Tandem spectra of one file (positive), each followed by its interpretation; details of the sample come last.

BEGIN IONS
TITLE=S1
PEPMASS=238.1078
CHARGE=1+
91.0541 14 C7H7+
95.0490 4 C6H7O+
115.0541 5 C9H7+
117.0697 5 C9H9+
119.0490 13
143.0490 9
151.0753 39 C9H11O2+ (C3H5NO2 lost)
175.0754 20 C11H11O2+ (CH5NO2 lost)
177.0785 22 C10H11NO2+•
192.1017 100 C11H14NO2+ (CH2O2 lost)
END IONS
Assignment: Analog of 3-Methyl-L-phenylalanine (Cc1cccc(CC(N)C(=O)O)c1); mass difference +58.0055, +C2H2O2. Ion C12H16NO4+, neutral C12H15NO4. The scaffold is a hypothesis. Retention time: 86 s.

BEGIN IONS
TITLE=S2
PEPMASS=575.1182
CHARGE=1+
163.0388 5 C9H7O3+
181.0495 4 C9H9O4+
337.0706 5 C19H13O6+
353.0649 8 C19H13O7+
365.0650 11 C20H13O7+
367.0806 21 C20H15O7+
379.0818 3
395.0760 100 C21H15O8+
539.0953 6 C30H19O10+ (2 H2O lost)
557.1055 4
END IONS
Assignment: Ion C30H23O12+, likely [M+H]+ of C30H22O12; structure open. Retention time: 90 s.

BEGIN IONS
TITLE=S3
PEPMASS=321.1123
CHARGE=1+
69.0697 5 C5H9+
103.0540 10 C8H7+
131.0490 47 C9H7O+
135.0439 37 C8H7O2+
149.0596 100 C9H9O2+
161.0596 99 C10H9O2+
173.0600 27 C11H9O2+
185.0599 8 C12H9O2+
233.0962 8 C17H13O+ (C3H4O3 lost)
263.1053 7 C18H15O2+ (C2H2O2 lost)
END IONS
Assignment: Composition C20H17O4+; not identified further. Retention time: 92 s.

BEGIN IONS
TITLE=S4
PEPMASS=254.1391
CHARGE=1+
60.0806 66 C3H10N+
91.0540 7 C7H7+
93.0333 6 C6H5O+
111.0439 22 C6H7O2+
119.0490 7 C8H7O+
125.0595 54 C7H9O2+
149.0596 71 C9H9O2+
153.0545 100 C8H9O3+
177.0547 6 C10H9O3+ (C3H11NO lost)
195.0653 4
END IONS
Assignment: Composition C13H20NO4+; not identified further. Retention time: 92 s.

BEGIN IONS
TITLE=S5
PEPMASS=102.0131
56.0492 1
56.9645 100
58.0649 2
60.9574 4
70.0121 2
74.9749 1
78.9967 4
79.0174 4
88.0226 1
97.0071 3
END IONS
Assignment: No annotation. Retention time: 97 s.

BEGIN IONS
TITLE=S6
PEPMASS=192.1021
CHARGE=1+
55.9342 6
72.9369 5
90.9474 7
105.0695 4
117.9659 2
132.9582 3
148.0755 6 C9H10NO+ (C2H4O lost)
149.0835 20 C9H11NO+•
177.0785 100 C10H11NO2+•
192.1019 37 precursor
END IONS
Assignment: Composition C11H14NO2+; not identified further. Retention time: 100 s.

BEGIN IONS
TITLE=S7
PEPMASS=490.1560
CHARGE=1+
85.0282 12 C4H5O2+
91.0540 5 C7H7+
127.0388 6 C6H7O3+
137.0594 100 C8H9O2+
154.0857 18 C8H12NO2+
292.8777 5
END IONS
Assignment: Best formula C20H24O13 as [M+NH4]+; not identified further. Retention time: 104 s.

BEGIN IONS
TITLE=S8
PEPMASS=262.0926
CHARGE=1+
70.0647 100 C4H8N+
71.0487 41 C4H7O+
87.0072 3
88.0752 29 C4H10NO+
98.0596 20 C5H8NO+
116.0702 58 C5H10NO2+
117.0542 6 C5H9O3+
130.0858 42 C6H12NO2+
134.0807 10 C5H12NO3+
184.0607 3
END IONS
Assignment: Composition C10H16NO7+; not identified further. Retention time: 106 s.

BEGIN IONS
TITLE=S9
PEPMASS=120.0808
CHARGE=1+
53.0387 2
77.0388 4
78.9972 2
91.0545 21 C7H7+ (CH3N lost)
93.0702 11 C7H9+ (HCN lost)
95.0494 35
97.0079 3
102.0468 2
103.0545 100 C8H7+ (NH3 lost)
120.0813 23 precursor
END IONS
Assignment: Composition C8H10N+; not identified further. Retention time: 116 s.

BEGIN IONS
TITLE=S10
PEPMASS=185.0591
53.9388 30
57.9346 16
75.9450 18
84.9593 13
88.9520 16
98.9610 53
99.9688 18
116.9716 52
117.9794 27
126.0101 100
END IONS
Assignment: No confident match or formula. Retention time: 120 s.

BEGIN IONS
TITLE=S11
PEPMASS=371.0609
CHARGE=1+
101.0592 8 C5H9O2+
123.0436 21 C7H7O2+
135.0437 100 C8H7O2+
151.0387 7 C8H7O3+
151.0751 10 C9H11O2+
161.0230 16 C9H5O3+
161.0592 7 C10H9O2+
177.0910 10 C11H13O2+
179.0338 23 C9H7O4+
189.0545 8 C11H9O3+
END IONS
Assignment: Ion C15H15O11+, likely [M+H]+ of C15H14O11; structure open. Retention time: 120 s.

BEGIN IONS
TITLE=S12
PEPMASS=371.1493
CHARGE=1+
101.0593 8 C5H9O2+
111.0436 7 C6H7O2+
123.0438 12 C7H7O2+
129.0543 7 C6H9O3+
135.0437 100 C8H7O2+
149.0597 5 C9H9O2+
151.0751 7 C9H11O2+
161.0228 11 C9H5O3+
177.0909 10 C11H13O2+
179.0341 14 C9H7O4+
END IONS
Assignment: Composition C21H23O6+; not identified further. Retention time: 121 s.

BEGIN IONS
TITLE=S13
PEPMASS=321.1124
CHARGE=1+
91.0540 4 C7H7+
103.0538 6 C8H7+
131.0490 42 C9H7O+
135.0438 35 C8H7O2+
149.0594 100 C9H9O2+
161.0595 87 C10H9O2+
173.0599 22 C11H9O2+
185.0593 7 C12H9O2+
233.0957 8 C17H13O+ (C3H4O3 lost)
263.1065 4 C18H15O2+ (C2H2O2 lost)
END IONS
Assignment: Composition C20H17O4+; not identified further. Retention time: 123 s.

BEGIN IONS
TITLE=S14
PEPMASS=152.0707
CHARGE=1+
77.0382 5 C6H5+ (C2H5NO2 lost)
79.0538 47 C6H7+ (C2H3NO2 lost)
81.0331 9 C5H5O+ (C3H5NO lost)
95.0487 17 C6H7O+ (C2H3NO lost)
106.0647 23 C7H8N+ (CH2O2 lost)
107.0487 100 C7H7O+ (CH3NO lost)
109.0280 9 C6H5O2+ (C2H5N lost)
128.9861 5
134.0597 16 C8H8NO+ (H2O lost)
135.0436 7 C8H7O2+ (NH3 lost)
END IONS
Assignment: Composition C8H10NO2+; not identified further. Retention time: 126 s.
Possible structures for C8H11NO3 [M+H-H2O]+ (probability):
Norepinephrine, NCC(O)c1ccc(O)c(O)c1 38%
2-(2-amino-1-hydroxyethyl)benzene-1,4-diol, NCC(O)c1cc(O)ccc1O 3%
none of these 59%

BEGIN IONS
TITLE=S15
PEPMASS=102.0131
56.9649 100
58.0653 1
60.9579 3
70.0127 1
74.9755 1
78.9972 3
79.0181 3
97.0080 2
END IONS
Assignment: No annotation. Retention time: 127 s.

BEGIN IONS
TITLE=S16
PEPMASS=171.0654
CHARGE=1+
55.0544 18 C4H7+
65.0387 65 C5H5+
68.9972 22 C3HO2+
72.0445 23
81.0337 12 C5H5O+ (C3H6O3 lost)
83.0493 17 C5H7O+ (C3H4O3 lost)
88.9528 6
93.0338 8 C6H5O+ (C2H6O3 lost)
111.0444 100 C6H7O2+ (C2H4O2 lost)
139.0396 12
END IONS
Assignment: Ion C8H11O4+, likely [M+H]+ of C8H10O4; structure open. Retention time: 129 s.

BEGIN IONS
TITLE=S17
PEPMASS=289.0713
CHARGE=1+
84.9594 8
107.0487 5 C7H7O+
111.0436 51 C6H7O2+
123.0436 57 C7H7O2+
127.0385 16 C6H7O3+
135.0437 100 C8H7O2+
139.0386 33 C7H7O3+
149.0232 9 C8H5O3+
151.0386 18 C8H7O3+
163.0385 6 C9H7O3+
END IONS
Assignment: Ion C15H13O6+, likely [M+H]+ of C15H12O6; structure open. Retention time: 132 s.
Possible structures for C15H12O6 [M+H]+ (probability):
2-(3,4-dihydroxyphenyl)-2H-chromene-3,5,7-triol, OC1=Cc2c(O)cc(O)cc2OC1c1ccc(O)c(O)c1 12%
Oc1ccc2c(c1)OC1c3c(O)cc(O)cc3OC2C1O 6%
2-(2,6-dihydroxyphenyl)-5,7-dihydroxy-4H-chromen-3-one, O=C1Cc2c(O)cc(O)cc2OC1c1c(O)cccc1O 5%
none of these 77%

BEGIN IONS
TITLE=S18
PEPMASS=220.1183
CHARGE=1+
57.0696 21 C4H9+
67.0538 19 C5H7+
70.0284 20 C3H4NO+
72.0440 23 C3H6NO+
85.0644 17 C5H9O+
90.0545 100 C3H8NO2+
95.0487 12 C6H7O+
98.0232 12 C4H4NO2+
116.0338 12 C4H6NO3+ (piece *C(=O)NCCC(=O)O)
124.0753 31 C7H10NO+ (C2H8O4 lost)
END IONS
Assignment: C9H17NO5, seen as [M+H]+. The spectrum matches pantothenic acid, CC(C)(CO)C(O)C(=O)NCCC(=O)O (MSI level 2). Retention time: 132 s.

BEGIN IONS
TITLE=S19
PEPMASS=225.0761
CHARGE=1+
61.0397 5
77.0386 4 C6H5+
91.0543 12 C7H7+
95.0494 100 C6H7O+
103.0545 5 C8H7+
121.0655 5
123.0445 33 C7H7O2+
140.0475 15
155.0709 9
156.9763 5
END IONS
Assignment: Ion C11H13O5+, likely [M+H]+ of C11H12O5; structure open. Retention time: 136 s.
Possible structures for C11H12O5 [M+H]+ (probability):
COc1cc(C=O)cc(OC)c1OC(C)=O 30%
none of these 70%

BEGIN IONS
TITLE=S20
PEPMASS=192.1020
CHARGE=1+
105.0697 1
148.0755 5 C9H10NO+ (C2H4O lost)
149.0599 1
149.0832 22 C9H11NO+•
177.0782 100 C10H11NO2+•
192.1017 47 precursor
END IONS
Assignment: Composition C11H14NO2+; not identified further. Retention time: 141 s.

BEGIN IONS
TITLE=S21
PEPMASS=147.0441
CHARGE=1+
65.0384 18 C5H5+ (C4H2O2 lost)
91.0539 100 C7H7+ (C2O2 lost)
119.0490 27 C8H7O+ (CO lost)
147.0441 2 precursor
END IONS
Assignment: Composition C9H7O2+; not identified further. Retention time: 147 s.

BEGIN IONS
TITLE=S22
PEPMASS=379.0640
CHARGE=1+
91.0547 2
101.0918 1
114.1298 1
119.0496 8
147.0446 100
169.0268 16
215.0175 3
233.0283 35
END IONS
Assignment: No confident match or formula. Retention time: 148 s.

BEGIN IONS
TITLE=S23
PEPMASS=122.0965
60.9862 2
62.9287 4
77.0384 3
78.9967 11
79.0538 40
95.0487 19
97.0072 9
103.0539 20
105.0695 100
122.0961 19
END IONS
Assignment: Not annotated. Retention time: 157 s.

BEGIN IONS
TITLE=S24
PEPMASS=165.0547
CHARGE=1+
65.0383 7 C5H5+
91.0539 100 C7H7+ (C2H2O3 lost)
95.0488 6 C6H7O+ (C3H2O2 lost)
118.9626 1
119.0488 90 C8H7O+ (CH2O2 lost)
123.0438 2
147.0438 24 C9H7O2+ (H2O lost)
END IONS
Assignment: Composition C9H9O3+; not identified further. Class: Cinnamic acids and derivatives. Retention time: 160 s.

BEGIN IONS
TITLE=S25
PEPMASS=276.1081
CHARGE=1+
60.0441 14 C2H6NO+
84.0804 79 C5H10N+
85.0644 90 C5H9O+
102.0910 100 C5H12NO+
112.0754 26 C6H10NO+
130.0860 17 C6H12NO2+
144.1016 81 C7H14NO2+
148.0967 16 C6H14NO3+
180.8879 14
208.8830 17
END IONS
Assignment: Composition C11H18NO7+; not identified further. Retention time: 161 s.

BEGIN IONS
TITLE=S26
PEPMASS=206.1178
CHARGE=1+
55.9341 30
90.9476 9
145.0883 40 C10H11N+•
160.0758 10 C10H10NO+ (C2H6O lost)
162.0911 64 C10H12NO+ (C2H4O lost)
178.0492 19
188.0703 33
190.0860 100 C11H12NO2+ (CH4 lost)
191.0940 48 C11H13NO2+•
206.1173 79 precursor
END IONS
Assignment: Neutral formula C12H15NO2 ([M+H]+); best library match Dehydrosalsolidine, SMILES COc1cc2c(cc1OC)C(C)=NCC2. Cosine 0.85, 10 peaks. Retention time: 163 s.

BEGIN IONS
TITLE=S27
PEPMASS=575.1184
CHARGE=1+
163.0384 19 C9H7O3+
191.0331 11 C10H7O4+
319.0594 15 C19H11O5+
337.0698 15 C19H13O6+
347.0541 12 C20H11O6+
353.0646 15 C19H13O7+
365.0648 24 C20H13O7+
367.0801 28 C20H15O7+
395.0757 100 C21H15O8+
539.0962 13 C30H19O10+ (2 H2O lost)
END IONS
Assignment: Ion C30H23O12+, likely [M+H]+ of C30H22O12; structure open. Retention time: 171 s.

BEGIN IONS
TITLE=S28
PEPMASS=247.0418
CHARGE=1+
55.0176 17
57.0444 10 C2H5N2+
71.0124 8
89.0230 3
117.0179 8
131.9665 100 C4H3ClNS+
145.0131 4
149.9768 4 C4H5ClNOS+ (C4H7N3 lost)
160.9931 31 C5H6ClN2S+ (C3H6N2O lost)
173.9884 7 C5H5ClN3S+ (C3H7NO lost)
END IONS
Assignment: Formula C8H11ClN4OS, ion [M+H]+. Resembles Thiamethoxam desnitro (CN1COCN(Cc2cnc(Cl)s2)C1=N) but not peak for peak; possibly an isomer. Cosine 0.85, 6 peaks. Retention time: 173 s.

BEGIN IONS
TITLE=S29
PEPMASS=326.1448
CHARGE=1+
69.0332 41 C4H5O+
81.0332 20 C5H5O+
85.0280 100 C4H5O2+
87.0072 44 C3H3O3+
97.0281 34 C5H5O2+
99.0436 16 C5H7O2+
105.0178 39 C3H5O4+
109.0280 26 C6H5O2+
127.0386 41 C6H7O3+
159.0285 10 C6H7O5+
END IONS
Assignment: Composition C12H24NO9+; not identified further. Class: Organooxygen compounds. Retention time: 176 s.

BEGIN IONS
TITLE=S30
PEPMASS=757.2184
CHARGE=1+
147.0436 55 C9H7O2+
325.0703 100 C18H13O6+
337.0703 52 C19H13O6+
349.0699 30 C20H13O6+
379.0811 77 C21H15O7+
391.0815 31 C22H15O7+
403.0812 33 C23H15O7+
409.0911 40 C22H17O8+
457.1107 39 C23H21O10+
481.1126 29
END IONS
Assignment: Composition C33H41O20+; not identified further. Retention time: 180 s.

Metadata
Species: Piper arboreum
Sample: method: Orbitrap ID-X, LC-MS/MS
Project: MZmine-GNPS FBMN-IIMN Workshop Prague 2021 Raw and Processeed Data
Accession: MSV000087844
